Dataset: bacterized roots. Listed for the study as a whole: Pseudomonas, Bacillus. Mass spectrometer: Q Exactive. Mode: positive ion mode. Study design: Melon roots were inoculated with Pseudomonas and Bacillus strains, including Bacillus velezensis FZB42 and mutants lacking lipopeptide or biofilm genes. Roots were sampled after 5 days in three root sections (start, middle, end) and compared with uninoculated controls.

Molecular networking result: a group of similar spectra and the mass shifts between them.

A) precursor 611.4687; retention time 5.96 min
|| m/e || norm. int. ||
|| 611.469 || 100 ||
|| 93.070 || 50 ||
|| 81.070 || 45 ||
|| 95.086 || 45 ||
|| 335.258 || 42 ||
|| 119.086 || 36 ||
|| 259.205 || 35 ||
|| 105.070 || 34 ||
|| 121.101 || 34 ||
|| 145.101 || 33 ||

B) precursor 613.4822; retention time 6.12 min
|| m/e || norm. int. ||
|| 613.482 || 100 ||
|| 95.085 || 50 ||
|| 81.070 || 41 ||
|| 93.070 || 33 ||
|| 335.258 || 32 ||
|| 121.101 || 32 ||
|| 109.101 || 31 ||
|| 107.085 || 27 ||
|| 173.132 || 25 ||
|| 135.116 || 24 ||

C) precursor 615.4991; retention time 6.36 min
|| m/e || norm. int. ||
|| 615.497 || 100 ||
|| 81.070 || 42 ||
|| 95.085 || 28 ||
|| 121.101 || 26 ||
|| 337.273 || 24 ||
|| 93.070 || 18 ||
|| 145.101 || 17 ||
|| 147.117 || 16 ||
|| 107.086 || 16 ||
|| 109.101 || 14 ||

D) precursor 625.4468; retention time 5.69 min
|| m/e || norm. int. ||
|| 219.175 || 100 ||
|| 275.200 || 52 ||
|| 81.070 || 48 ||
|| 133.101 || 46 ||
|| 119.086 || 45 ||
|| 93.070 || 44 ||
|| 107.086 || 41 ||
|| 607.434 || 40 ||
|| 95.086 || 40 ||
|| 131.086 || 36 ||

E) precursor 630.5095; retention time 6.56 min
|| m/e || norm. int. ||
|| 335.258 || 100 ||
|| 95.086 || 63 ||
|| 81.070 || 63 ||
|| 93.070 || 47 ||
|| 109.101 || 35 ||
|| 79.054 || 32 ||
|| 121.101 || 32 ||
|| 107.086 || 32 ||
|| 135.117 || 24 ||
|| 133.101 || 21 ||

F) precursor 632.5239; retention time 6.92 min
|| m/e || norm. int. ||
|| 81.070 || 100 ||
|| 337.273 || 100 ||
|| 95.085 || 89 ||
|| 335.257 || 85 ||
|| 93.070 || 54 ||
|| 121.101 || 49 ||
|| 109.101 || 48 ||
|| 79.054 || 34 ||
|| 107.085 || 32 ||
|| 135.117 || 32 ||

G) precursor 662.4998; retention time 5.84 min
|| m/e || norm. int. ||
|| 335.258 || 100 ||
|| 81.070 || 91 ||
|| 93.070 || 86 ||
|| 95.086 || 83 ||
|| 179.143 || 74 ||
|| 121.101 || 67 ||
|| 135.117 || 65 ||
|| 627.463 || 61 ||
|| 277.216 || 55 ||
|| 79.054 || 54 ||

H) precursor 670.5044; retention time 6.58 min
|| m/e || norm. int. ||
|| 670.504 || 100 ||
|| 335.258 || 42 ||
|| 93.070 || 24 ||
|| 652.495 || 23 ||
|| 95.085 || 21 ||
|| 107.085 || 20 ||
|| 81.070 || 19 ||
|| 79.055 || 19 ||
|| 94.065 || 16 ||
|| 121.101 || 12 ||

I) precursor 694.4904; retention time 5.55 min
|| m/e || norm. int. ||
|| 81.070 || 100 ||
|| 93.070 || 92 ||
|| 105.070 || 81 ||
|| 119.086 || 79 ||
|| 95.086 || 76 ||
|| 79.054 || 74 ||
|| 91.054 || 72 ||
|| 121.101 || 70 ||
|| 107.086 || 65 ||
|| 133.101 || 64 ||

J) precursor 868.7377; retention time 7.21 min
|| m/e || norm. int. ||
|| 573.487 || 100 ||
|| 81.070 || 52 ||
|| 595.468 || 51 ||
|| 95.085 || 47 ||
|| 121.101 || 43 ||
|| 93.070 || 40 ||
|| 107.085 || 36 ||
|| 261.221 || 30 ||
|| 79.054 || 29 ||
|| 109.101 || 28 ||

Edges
F = E +H2 (2.014)
F = B +H5N (19.042)
F = C +H3N (17.025)
E = A +H5N (19.041)
J = E +C16H30O (238.228)
G = E +O2 (31.990)
H = E +C2O (39.995)
D = A +O -H2 (13.978)
I = A +H5NO4 (83.022)

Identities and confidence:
F: [M+NH4]+ of DG 18:2_18:3, C39H66O5 (rule-based lipid annotation).
E: [M+NH4]+ of DG 18:3_18:3, C39H64O5 (rule-based lipid annotation).
B: Ion C39H65O5+, likely [M+H]+ of C39H64O5; structure open. Confidence 0.97.
C: Composition C39H67O5+; not identified further.
A: Composition C39H63O5+; not identified further.
J: [M+NH4]+ of TG 52:6, C55H94O6 (rule-based lipid annotation).
G: Ion C39H68NO7+, likely [M+NH4]+ of C39H64O7; structure open.
H: The ion is best explained as C41H68NO6+.
D: Tentative composition C39H61O6+. Confidence 0.79.
I: Level 3: related to the [M+NH4]+ ion of a known compound, CC(=CCCC(C)C1CC(O)C2(C)C3CCC4C(C)(C)C(OC5OCC(O)C(O)C5O)CCC45CC35CC(O)C12C)C(=O)O, with +C4H8 (+56.0626 Da). (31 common, 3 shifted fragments) Likely C39H64O9, observed as [M+NH4]+. The formula is firmer than the structure.
